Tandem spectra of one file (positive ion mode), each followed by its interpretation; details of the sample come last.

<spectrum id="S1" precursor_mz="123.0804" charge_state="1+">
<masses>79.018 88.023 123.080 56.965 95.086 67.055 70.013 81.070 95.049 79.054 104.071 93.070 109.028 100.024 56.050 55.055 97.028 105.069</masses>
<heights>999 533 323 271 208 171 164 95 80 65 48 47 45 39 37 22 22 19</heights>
<annotation>"C5H3O+ (loss of C3H8)" "" "C8H11O+ precursor" "" "C7H11+ (loss of CO)" "C5H7+ (loss of C3H4O)" "" "C6H9+ (loss of C2H2O)" "C6H7O+ (loss of C2H4)" "C6H7+ (loss of C2H4O)" "" "C7H9+ (loss of CH2O)" "" "" "" "" "" ""</annotation>
</spectrum>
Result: Ion C8H11O+, likely [M+H]+ of C8H10O; structure open. It comes off at 1.0 min.

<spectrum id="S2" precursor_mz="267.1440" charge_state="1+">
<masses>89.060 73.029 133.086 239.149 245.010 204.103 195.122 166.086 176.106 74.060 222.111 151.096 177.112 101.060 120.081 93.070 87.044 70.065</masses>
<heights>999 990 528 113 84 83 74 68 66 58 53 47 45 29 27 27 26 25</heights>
<annotation>"C4H9O2+" "C3H5O2+" "C6H13O3+" "C10H23O6+ (loss of CO)" "" "" "C8H19O5+ (loss of C3H4O2)" "" "" "" "" "C6H15O4+" "C8H17O4+ (loss of C3H6O3)" "" "" "" "" ""</annotation>
</spectrum>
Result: Ion C11H23O7+, likely [M+H]+ of C11H22O7; structure open. Class: Carboxylic acids and derivatives. It comes off at 1.1 min.
Structure candidates for C11H22O7 [M+H]+, most likely first: O=COCCOCCOCCOCCOCCO (in silico) (22%); something else (78%)

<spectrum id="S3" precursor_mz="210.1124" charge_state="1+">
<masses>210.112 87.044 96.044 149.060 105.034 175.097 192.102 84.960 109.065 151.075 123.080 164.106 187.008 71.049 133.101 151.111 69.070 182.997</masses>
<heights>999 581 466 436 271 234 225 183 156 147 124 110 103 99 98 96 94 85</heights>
<annotation>"C11H16NO3+ precursor" "C4H7O2+" "C5H6NO+" "C9H9O2+ (loss of C2H7NO)" "C7H5O+" "" "C11H14NO2+ (loss of H2O)" "" "C7H9O+" "C9H11O2+ (loss of C2H5NO)" "C8H11O+ (loss of C3H5NO2)" "C10H14NO+ (loss of CH2O2)" "" "C4H7O+" "C10H13+ (loss of CH3NO3)" "C10H15O+ (loss of CHNO2)" "C5H9+" ""</annotation>
</spectrum>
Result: Ion C11H16NO3+, likely [M+H]+ of C11H15NO3; structure open. It comes off at 1.1 min.

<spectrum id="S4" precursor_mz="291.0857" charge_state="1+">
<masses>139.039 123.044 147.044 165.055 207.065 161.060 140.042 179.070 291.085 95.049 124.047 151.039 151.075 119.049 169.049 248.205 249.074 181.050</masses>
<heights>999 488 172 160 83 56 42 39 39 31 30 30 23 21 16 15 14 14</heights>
<annotation>"C7H7O3+" "C7H7O2+" "C9H7O2+" "C9H9O3+" "C11H11O4+ (loss of C4H4O2)" "C10H9O2+" "" "C10H11O3+" "C15H15O6+ precursor" "C6H7O+" "" "C8H7O3+" "" "C8H7O+" "C8H9O4+" "" "C13H13O5+ (loss of C2H2O)" "C9H9O4+"</annotation>
</spectrum>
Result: Neutral formula C15H14O6 ([M+H]+); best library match epicatechin, SMILES Oc1cc(O)c2c(c1)OC(c1ccc(O)c(O)c1)C(O)C2. Could also be 3`,4,4`,5,7-Pentahydroxyflavan (Oc1cc(O)c2c(c1)OC(c1ccc(O)c(O)c1)CC2O). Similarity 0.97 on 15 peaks. It comes off at 1.2 min.

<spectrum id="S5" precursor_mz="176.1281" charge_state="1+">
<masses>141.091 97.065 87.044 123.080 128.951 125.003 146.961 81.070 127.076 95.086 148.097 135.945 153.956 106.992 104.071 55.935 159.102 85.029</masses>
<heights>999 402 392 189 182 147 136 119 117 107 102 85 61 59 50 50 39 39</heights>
<annotation>"C8H13O2+ (loss of H2O + NH3)" "C6H9O+ (loss of C2H9NO2)" "C4H7O2+ (loss of C4H11NO)" "C8H11O+ (loss of 2 H2O + NH3)" "" "" "" "C6H9+ (loss of C2H9NO3)" "C7H11O2+ (loss of CH7NO)" "C7H11+ (loss of CH7NO3)" "" "" "" "" "" "" "" ""</annotation>
</spectrum>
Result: Ion C8H18NO3+, likely [M+NH4]+ of C8H14O3; structure open. It comes off at 1.2 min.

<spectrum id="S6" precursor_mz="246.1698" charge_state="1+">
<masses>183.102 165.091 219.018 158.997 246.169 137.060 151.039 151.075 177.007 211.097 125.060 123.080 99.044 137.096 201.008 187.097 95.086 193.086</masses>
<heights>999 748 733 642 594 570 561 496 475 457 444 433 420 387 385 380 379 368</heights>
<annotation>"C10H15O3+ (loss of C2H9NO)" "C10H13O2+ (loss of C2H11NO2)" "" "" "C12H24NO4+ precursor" "" "" "C9H11O2+ (loss of C3H13NO2)" "" "" "C7H9O2+" "C8H11O+" "C5H7O2+" "C9H13O+" "" "C9H15O4+ (loss of C3H9N)" "C7H11+" ""</annotation>
</spectrum>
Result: The ion is C12H24NO4+. It comes off at 1.2 min.

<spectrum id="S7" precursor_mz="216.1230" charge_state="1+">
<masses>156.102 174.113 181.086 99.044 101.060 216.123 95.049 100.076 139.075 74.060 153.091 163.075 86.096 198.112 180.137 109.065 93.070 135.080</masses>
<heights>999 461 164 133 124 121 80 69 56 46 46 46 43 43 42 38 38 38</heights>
<annotation>"C8H14NO2+ (loss of C2H4O2)" "C8H16NO3+ (loss of C2H2O)" "C10H13O3+ (loss of H2O + NH3)" "C5H7O2+" "C5H9O2+" "C10H18NO4+ precursor" "C6H7O+" "C5H10NO+" "C8H11O2+ (loss of C2H7NO2)" "C3H8NO+" "C9H13O2+ (loss of CH5NO2)" "C10H11O2+ (loss of 2 H2O + NH3)" "C5H12N+" "C10H16NO3+ (loss of H2O)" "" "" "" ""</annotation>
</spectrum>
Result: The ion is C10H18NO4+. It comes off at 1.2 min.

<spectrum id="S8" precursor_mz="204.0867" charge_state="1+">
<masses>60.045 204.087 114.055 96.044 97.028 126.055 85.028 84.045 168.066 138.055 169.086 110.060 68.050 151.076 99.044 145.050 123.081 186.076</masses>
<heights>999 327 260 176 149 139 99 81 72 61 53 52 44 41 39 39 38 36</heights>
<annotation>"C2H6NO+" "C8H14NO5+ precursor" "C5H8NO2+ (loss of C3H6O3)" "C5H6NO+" "C5H5O2+" "C6H8NO2+ (loss of C2H6O3)" "C4H5O2+" "C4H6NO+" "C8H10NO3+ (loss of 2 H2O)" "C7H8NO2+ (loss of CH6O3)" "" "C6H8NO+ (loss of C2H6O4)" "C4H6N+" "" "" "" "" ""</annotation>
</spectrum>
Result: The ion is C8H14NO5+. Class: Organooxygen compounds. It comes off at 1.2 min.

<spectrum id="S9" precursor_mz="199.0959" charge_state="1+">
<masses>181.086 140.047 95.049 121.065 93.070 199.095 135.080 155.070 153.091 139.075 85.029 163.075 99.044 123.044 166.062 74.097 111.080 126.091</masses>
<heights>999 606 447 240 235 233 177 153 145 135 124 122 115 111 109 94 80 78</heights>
<annotation>"C10H13O3+ (loss of H2O)" "C7H8O3+•" "C6H7O+" "C8H9O+ (loss of C2H6O3)" "C7H9+" "C10H15O4+ precursor" "C9H11O+ (loss of CH2O2 + H2O)" "C8H11O3+ (loss of C2H4O)" "C9H13O2+ (loss of CH2O2)" "C8H11O2+ (loss of C2H4O2)" "C4H5O2+" "C10H11O2+ (loss of 2 H2O)" "C5H7O2+" "C7H7O2+ (loss of C3H8O2)" "C9H10O3+•" "" "C7H11O+ (loss of C3H4O3)" ""</annotation>
</spectrum>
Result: The ion is C10H15O4+. It comes off at 1.2 min.

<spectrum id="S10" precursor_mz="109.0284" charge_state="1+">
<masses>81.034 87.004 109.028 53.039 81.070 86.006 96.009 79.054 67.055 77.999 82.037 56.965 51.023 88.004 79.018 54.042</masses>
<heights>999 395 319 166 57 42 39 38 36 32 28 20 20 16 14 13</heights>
<annotation>"C5H5O+ (loss of CO)" "" "C6H5O2+ precursor" "C4H5+ (loss of C2O2)" "" "" "" "" "" "" "" "" "" "" "" ""</annotation>
</spectrum>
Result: The ion is C6H5O2+. It comes off at 1.3 min.
Structure candidates, most likely first: 1,4-benzoquinone, O=C1C=CC(=O)C=C1 as [M+H]+ (27%); 5-Hydroxymethyl-2-furancarboxaldehyde, O=Cc1ccc(CO)o1 as [M+H-H2O]+ (10%); 1,2-Benzoquinone, O=C1C=CC=CC1=O as [M+H]+ (6%); something else (57%)

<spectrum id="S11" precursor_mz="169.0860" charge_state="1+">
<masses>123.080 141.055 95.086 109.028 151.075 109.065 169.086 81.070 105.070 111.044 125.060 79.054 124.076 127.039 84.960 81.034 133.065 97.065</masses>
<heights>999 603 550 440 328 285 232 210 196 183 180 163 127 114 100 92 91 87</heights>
<annotation>"C8H11O+ (loss of CH2O2)" "C7H9O3+ (loss of C2H4)" "C7H11+ (loss of C2H2O3)" "C6H5O2+ (loss of C3H8O)" "C9H11O2+ (loss of H2O)" "C7H9O+ (loss of C2H4O2)" "C9H13O3+ precursor" "C6H9+ (loss of C3H4O3)" "C8H9+ (loss of CH2O2 + H2O)" "C6H7O2+ (loss of C3H6O)" "C7H9O2+ (loss of C2H4O)" "C6H7+ (loss of C3H6O3)" "" "C6H7O3+ (loss of C3H6)" "" "C5H5O+ (loss of C4H8O2)" "C9H9O+ (loss of 2 H2O)" "C6H9O+ (loss of C3H4O2)"</annotation>
</spectrum>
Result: The ion is C9H13O3+. It comes off at 1.3 min.

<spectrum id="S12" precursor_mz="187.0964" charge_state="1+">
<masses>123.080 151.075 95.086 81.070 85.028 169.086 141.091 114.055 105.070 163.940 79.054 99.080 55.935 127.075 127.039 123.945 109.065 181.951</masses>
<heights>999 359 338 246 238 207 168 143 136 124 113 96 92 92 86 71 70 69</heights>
<annotation>"C8H11O+ (loss of CH2O2 + H2O)" "C9H11O2+ (loss of 2 H2O)" "C7H11+ (loss of C2H4O4)" "C6H9+" "C4H5O2+" "C9H13O3+ (loss of H2O)" "C8H13O2+ (loss of CH2O2)" "" "C8H9+ (loss of CH6O4)" "" "C6H7+" "C6H11O+ (loss of C3H4O3)" "" "C7H11O2+ (loss of C2H4O2)" "C6H7O3+ (loss of C3H8O)" "" "C7H9O+ (loss of C2H6O3)" ""</annotation>
</spectrum>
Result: The ion is C9H15O4+. It comes off at 1.3 min.

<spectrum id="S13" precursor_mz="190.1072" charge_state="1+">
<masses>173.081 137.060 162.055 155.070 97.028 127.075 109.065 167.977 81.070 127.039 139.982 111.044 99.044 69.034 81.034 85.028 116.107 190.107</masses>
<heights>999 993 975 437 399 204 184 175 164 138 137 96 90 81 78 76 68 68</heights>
<annotation>"C8H13O4+ (loss of NH3)" "C8H9O2+ (loss of 2 H2O + NH3)" "" "C8H11O3+ (loss of H2O + NH3)" "C5H5O2+ (loss of C3H11NO2)" "C7H11O2+ (loss of CH5NO2)" "C7H9O+ (loss of CH7NO3)" "" "C6H9+" "C6H7O3+ (loss of C2H9NO)" "" "C6H7O2+ (loss of C2H9NO2)" "C5H7O2+ (loss of C3H9NO2)" "C4H5O+" "C5H5O+" "C4H5O2+" "" "C8H16NO4+ precursor"</annotation>
</spectrum>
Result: Ion C8H16NO4+, likely [M+NH4]+ of C8H12O4; structure open. It comes off at 1.3 min.

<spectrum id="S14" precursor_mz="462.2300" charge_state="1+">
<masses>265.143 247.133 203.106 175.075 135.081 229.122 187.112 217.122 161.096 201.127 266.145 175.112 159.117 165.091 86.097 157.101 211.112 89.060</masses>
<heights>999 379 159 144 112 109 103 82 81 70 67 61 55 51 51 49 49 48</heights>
<annotation>"C15H21O4+" "C15H19O3+" "C13H15O2+" "C11H11O2+" "C9H11O+" "C15H17O2+" "C13H15O+" "C14H17O2+" "C11H13O+" "C14H17O+" "" "C12H15O+" "C12H15+" "C10H13O2+" "" "C12H13+" "C15H15O+" "C4H9O2+"</annotation>
</spectrum>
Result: Ion C21H36NO10+, likely [M+NH4]+ of C21H32O10; structure open. Class: Prenol lipids. It comes off at 1.3 min.
Structure candidates for C21H32O10 [M+NH4]+, most likely first: dihydrophaseic acid 4-O-glucoside, CC(C=CC1(O)C2(C)COC1(C)CC(OC1OC(CO)C(O)C(O)C1O)C2)=CC(=O)O (28%); CC1C2(OC3OC(CO)C(O)C(O)C3O)CC34CC(=O)OC3(CC(O)C4C)C1(C)CO2 (5%); something else (67%)

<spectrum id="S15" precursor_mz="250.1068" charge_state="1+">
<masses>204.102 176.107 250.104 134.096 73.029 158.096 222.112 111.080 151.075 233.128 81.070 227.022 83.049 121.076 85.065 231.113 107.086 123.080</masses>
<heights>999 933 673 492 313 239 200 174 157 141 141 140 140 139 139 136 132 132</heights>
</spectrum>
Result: Not annotated. It comes off at 1.4 min.

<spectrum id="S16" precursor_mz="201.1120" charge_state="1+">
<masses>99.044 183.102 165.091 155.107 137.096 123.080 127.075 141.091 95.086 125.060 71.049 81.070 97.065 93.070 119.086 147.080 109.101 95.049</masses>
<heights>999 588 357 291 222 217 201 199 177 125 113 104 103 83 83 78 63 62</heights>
<annotation>"C5H7O2+" "C10H15O3+ (loss of H2O)" "C10H13O2+ (loss of 2 H2O)" "C9H15O2+ (loss of CH2O2)" "C9H13O+ (loss of CH2O2 + H2O)" "C8H11O+ (loss of C2H6O3)" "C7H11O2+ (loss of C3H6O2)" "C8H13O2+ (loss of C2H4O2)" "C7H11+" "C7H9O2+ (loss of C3H8O2)" "C4H7O+" "C6H9+" "C6H9O+" "C7H9+" "C9H11+ (loss of CH6O4)" "C10H11O+ (loss of 3 H2O)" "C8H13+ (loss of C2H4O4)" "C6H7O+"</annotation>
</spectrum>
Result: Ion C10H17O4+, likely [M+H]+ of C10H16O4; structure open. It comes off at 1.4 min.
Structure candidates for C10H16O4 [M+H]+, most likely first: 6,9-dioxo-decanoic acid, CC(=O)CCC(=O)CCCCC(=O)O (31%); something else (69%)

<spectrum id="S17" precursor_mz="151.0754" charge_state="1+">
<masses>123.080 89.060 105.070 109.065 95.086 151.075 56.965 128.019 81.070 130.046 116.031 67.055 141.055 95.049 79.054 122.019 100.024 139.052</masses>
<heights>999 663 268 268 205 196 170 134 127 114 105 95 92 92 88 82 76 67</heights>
<annotation>"C8H11O+ (loss of CO)" "" "C8H9+ (loss of CH2O2)" "C7H9O+ (loss of C2H2O)" "C7H11+ (loss of C2O2)" "C9H11O2+ precursor" "" "" "C6H9+ (loss of C3H2O2)" "" "" "C5H7+ (loss of C4H4O2)" "" "C6H7O+ (loss of C3H4O)" "C6H7+ (loss of C3H4O2)" "" "" ""</annotation>
</spectrum>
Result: The ion is C9H11O2+. It comes off at 1.4 min.

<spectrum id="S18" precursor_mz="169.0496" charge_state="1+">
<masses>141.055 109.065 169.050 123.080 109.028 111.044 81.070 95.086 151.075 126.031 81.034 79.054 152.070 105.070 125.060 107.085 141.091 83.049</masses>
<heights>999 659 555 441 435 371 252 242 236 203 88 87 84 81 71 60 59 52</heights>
<annotation>"C7H9O3+ (loss of CO)" "" "C8H9O4+ precursor" "" "C6H5O2+ (loss of C2H4O2)" "C6H7O2+ (loss of C2H2O2)" "C6H9+ (loss of C2O4)" "" "" "C6H6O3+•" "C5H5O+ (loss of C3H4O3)" "C6H7+ (loss of C2H2O4)" "" "" "C7H9O2+ (loss of CO2)" "" "" "C5H7O+ (loss of C3H2O3)"</annotation>
</spectrum>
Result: Ion C8H9O4+, likely [M+H]+ of C8H8O4; structure open. It comes off at 1.5 min.
Structure candidates for C8H8O4 [M+H]+, most likely first: 2,6-Dimethoxyquinone, COC1=CC(=O)C=C(OC)C1=O (18%); 2,5-Dimethoxy-1,4-benzoquinone, COC1=CC(=O)C(OC)=CC1=O (14%); 4,5-dimethoxycyclohexa-3,5-diene-1,2-dione, COC1=CC(=O)C(=O)C=C1OC (5%); 3,5-dimethoxycyclohexa-3,5-diene-1,2-dione, COC1=CC(=O)C(=O)C(OC)=C1 (4%); something else (59%)

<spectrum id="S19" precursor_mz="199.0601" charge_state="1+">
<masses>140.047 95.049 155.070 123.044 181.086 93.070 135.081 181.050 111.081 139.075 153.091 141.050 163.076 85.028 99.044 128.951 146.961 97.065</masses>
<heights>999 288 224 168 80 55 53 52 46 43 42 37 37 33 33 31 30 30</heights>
<annotation>"C7H8O3+•" "C6H7O+" "C8H11O3+ (loss of CO2)" "C7H7O2+ (loss of C2H4O3)" "" "" "" "C9H9O4+ (loss of H2O)" "" "" "" "" "" "" "" "" "" "C6H9O+"</annotation>
</spectrum>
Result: Tentative: Syringic acid (C9H10O5, [M+H]+), COc1cc(C(=O)O)cc(OC)c1O, or a close isomer. (Benzenoids / Benzene and substituted derivatives). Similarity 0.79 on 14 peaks. It comes off at 1.5 min.

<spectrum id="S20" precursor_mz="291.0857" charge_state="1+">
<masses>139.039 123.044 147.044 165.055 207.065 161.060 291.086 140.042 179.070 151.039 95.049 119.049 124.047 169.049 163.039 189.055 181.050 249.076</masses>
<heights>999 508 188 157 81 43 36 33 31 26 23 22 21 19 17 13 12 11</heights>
<annotation>"C7H7O3+" "C7H7O2+" "C9H7O2+" "C9H9O3+" "C11H11O4+ (loss of C4H4O2)" "C10H9O2+" "C15H15O6+ precursor" "" "C10H11O3+" "C8H7O3+" "C6H7O+" "C8H7O+" "" "C8H9O4+" "C9H7O3+" "C11H9O3+" "C9H9O4+" "C13H13O5+ (loss of C2H2O)"</annotation>
</spectrum>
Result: Neutral formula C15H14O6 ([M+H]+); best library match epicatechin, SMILES Oc1cc(O)c2c(c1)OC(c1ccc(O)c(O)c1)C(O)C2. Alternative with the same formula: 3`,4,4`,5,7-Pentahydroxyflavan (Oc1cc(O)c2c(c1)OC(c1ccc(O)c(O)c1)CC2O). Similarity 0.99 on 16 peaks. It comes off at 1.5 min.

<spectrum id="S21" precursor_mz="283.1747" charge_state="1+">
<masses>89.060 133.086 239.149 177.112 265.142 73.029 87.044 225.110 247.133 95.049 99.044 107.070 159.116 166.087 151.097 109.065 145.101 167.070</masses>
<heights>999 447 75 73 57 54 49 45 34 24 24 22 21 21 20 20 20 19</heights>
<annotation>"C4H9O2+" "C6H13O3+" "C10H23O6+ (loss of C2H4O)" "C8H17O4+" "" "" "C4H7O2+" "" "" "" "" "" "" "" "C6H15O4+" "" "" ""</annotation>
</spectrum>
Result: Tentative: Hexaethylene glycol (C12H26O7, [M+H]+), OCCOCCOCCOCCOCCOCCO, or a close isomer. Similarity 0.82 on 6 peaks. It comes off at 1.5 min.

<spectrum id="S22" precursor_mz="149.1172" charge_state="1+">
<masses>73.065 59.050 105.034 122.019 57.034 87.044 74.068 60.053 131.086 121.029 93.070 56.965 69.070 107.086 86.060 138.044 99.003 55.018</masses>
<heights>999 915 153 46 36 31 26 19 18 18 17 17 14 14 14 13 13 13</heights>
<annotation>"C4H9O+ (loss of C3H8O2)" "C3H7O+ (loss of C4H10O2)" "" "" "" "" "" "" "" "" "" "" "" "" "" "" "" ""</annotation>
</spectrum>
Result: Ion C7H17O3+, likely [M+H]+ of C7H16O3; structure open. Class: Organooxygen compounds. It comes off at 1.5 min.

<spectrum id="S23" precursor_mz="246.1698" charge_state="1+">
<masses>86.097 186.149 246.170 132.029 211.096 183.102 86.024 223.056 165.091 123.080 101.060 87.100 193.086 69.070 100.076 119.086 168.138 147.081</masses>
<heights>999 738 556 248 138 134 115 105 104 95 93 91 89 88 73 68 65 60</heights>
<annotation>"C5H12N+" "C10H20NO2+ (loss of C2H4O2)" "C12H24NO4+ precursor" "C4H6NO4+" "" "C10H15O3+ (loss of C2H9NO)" "C3H4NO2+" "" "C10H13O2+ (loss of C2H11NO2)" "C8H11O+" "C5H9O2+" "" "" "C5H9+" "C5H10NO+" "C9H11+" "C10H18NO+ (loss of C2H6O3)" "C10H11O+ (loss of C2H13NO3)"</annotation>
</spectrum>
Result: The ion is C12H24NO4+. Class: Carboxylic acids and derivatives. It comes off at 1.5 min.

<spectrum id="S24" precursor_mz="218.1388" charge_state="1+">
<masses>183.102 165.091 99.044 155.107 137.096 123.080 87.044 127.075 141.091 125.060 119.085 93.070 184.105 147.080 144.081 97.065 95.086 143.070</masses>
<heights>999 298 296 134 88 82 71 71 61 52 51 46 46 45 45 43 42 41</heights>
<annotation>"C10H15O3+ (loss of H2O + NH3)" "C10H13O2+ (loss of 2 H2O + NH3)" "C5H7O2+" "C9H15O2+ (loss of CH5NO2)" "C9H13O+ (loss of CH7NO3)" "C8H11O+ (loss of C2H9NO3)" "C4H7O2+" "C7H11O2+ (loss of C3H9NO2)" "C8H13O2+ (loss of C2H7NO2)" "C7H9O2+ (loss of C3H11NO2)" "C9H11+ (loss of CH9NO4)" "C7H9+" "" "C10H11O+ (loss of H9NO3)" "" "C6H9O+" "C7H11+" "C7H11O3+ (loss of C3H9NO)"</annotation>
</spectrum>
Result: Ion C10H20NO4+, likely [M+NH4]+ of C10H16O4; structure open. It comes off at 1.5 min.
Structure candidates for C10H16O4 [M+NH4]+, most likely first: 6,9-dioxo-decanoic acid, CC(=O)CCC(=O)CCCCC(=O)O (17%); something else (83%)

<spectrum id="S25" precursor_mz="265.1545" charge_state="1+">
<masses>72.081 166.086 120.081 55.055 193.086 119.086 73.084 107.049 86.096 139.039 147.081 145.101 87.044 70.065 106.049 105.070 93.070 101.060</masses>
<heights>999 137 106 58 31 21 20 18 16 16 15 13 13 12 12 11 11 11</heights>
<annotation>"C4H10N+ valine immonium" "C9H12NO2+ (piece *NC(Cc1ccccc1)C(=O)O)" "C8H10N+ phenylalanine immonium" "C4H7+" "" "" "" "C7H7O+" "C5H12N+" "" "" "" "" "C4H8N+" "" "" "" ""</annotation>
</spectrum>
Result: Level 2: Valylphenylalanine | C14H20N2O3 | [M+H]+ | CC(C)C(N)C(=O)NC(Cc1ccccc1)C(=O)O. Class: Carboxylic acids and derivatives. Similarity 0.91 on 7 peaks. It comes off at 1.5 min.

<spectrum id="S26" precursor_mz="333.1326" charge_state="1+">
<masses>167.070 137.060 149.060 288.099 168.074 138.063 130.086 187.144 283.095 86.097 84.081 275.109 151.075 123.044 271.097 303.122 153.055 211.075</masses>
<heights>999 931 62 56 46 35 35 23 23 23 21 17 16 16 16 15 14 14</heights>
<annotation>"C9H11O3+" "C8H9O2+" "" "" "" "" "" "" "" "" "" "" "C9H11O2+" "C7H7O2+" "" "" "C8H9O3+" ""</annotation>
</spectrum>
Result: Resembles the [M+H]+ spectrum of Epiafzelechin Trimethyl Ether (COc1ccc(C2Oc3cc(OC)cc(OC)c3CC2O)cc1, m/z 317.1384); the precursor differs by +O. That gives C18H20O6 ([M+H]+). The formula is firmer than the structure. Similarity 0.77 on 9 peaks. It comes off at 1.5 min.

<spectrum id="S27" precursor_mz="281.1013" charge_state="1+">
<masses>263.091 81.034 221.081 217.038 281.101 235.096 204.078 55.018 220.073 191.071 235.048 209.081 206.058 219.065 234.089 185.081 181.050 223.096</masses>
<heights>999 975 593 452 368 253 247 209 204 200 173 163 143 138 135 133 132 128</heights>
<annotation>"C14H15O5+ (loss of H2O)" "C5H5O+" "C12H13O4+ (loss of C2H4O2)" "" "C14H17O6+ precursor" "C13H15O4+ (loss of CH2O2)" "C12H12O3+•" "C3H3O+" "C12H12O4+•" "C11H11O3+ (loss of C3H6O3)" "" "C11H13O4+ (loss of C3H4O2)" "C11H10O4+•" "C12H11O4+ (loss of C2H6O2)" "C13H14O4+•" "C9H13O4+ (loss of C5H4O2)" "C9H9O4+" "C12H15O4+ (loss of C2H2O2)"</annotation>
</spectrum>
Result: The ion is C14H17O6+. It comes off at 1.6 min.

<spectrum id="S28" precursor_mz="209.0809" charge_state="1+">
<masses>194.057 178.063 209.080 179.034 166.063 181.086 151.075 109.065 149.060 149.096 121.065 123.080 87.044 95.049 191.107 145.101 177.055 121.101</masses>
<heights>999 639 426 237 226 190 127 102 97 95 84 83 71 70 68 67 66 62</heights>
<annotation>"C10H10O4+•" "C10H10O3+•" "C11H13O4+ precursor" "C9H7O4+ (loss of C2H6)" "C9H10O3+•" "C10H13O3+ (loss of CO)" "C9H11O2+ (loss of C2H2O2)" "C7H9O+" "C9H9O2+ (loss of C2H4O2)" "" "C8H9O+ (loss of C3H4O3)" "C8H11O+ (loss of C3H2O3)" "C4H7O2+" "C6H7O+" "" "" "C10H9O3+ (loss of CH4O)" "C9H13+ (loss of C2O4)"</annotation>
</spectrum>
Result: Best ion formula, uncertain: C11H13O4+. It comes off at 1.6 min.

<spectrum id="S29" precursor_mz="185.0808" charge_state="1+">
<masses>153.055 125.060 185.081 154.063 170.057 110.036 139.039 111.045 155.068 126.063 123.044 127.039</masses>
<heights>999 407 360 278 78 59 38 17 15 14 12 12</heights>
<annotation>"C8H9O3+ (loss of CH4O)" "C7H9O2+ (loss of C2H4O2)" "C9H13O4+ precursor" "C8H10O3+•" "" "" "C7H7O3+ (loss of C2H6O)" "C6H7O2+ (loss of C3H6O2)" "" "" "C7H7O2+ (loss of C2H6O2)" "C6H7O3+ (loss of C3H6O)"</annotation>
</spectrum>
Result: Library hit: 3,4,5-Trimethoxyphenol; C9H12O4; [M+H]+; COc1cc(O)cc(OC)c1OC. Belongs to Benzenoids > Phenols. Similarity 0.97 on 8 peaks. It comes off at 1.6 min.

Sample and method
Source given for the study: environmental samples
Acquired on: Q Exactive
Preparation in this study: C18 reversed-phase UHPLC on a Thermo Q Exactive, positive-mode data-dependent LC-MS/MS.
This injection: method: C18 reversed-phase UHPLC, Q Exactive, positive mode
Data set: EMP 500 Metabolomics
Keywords: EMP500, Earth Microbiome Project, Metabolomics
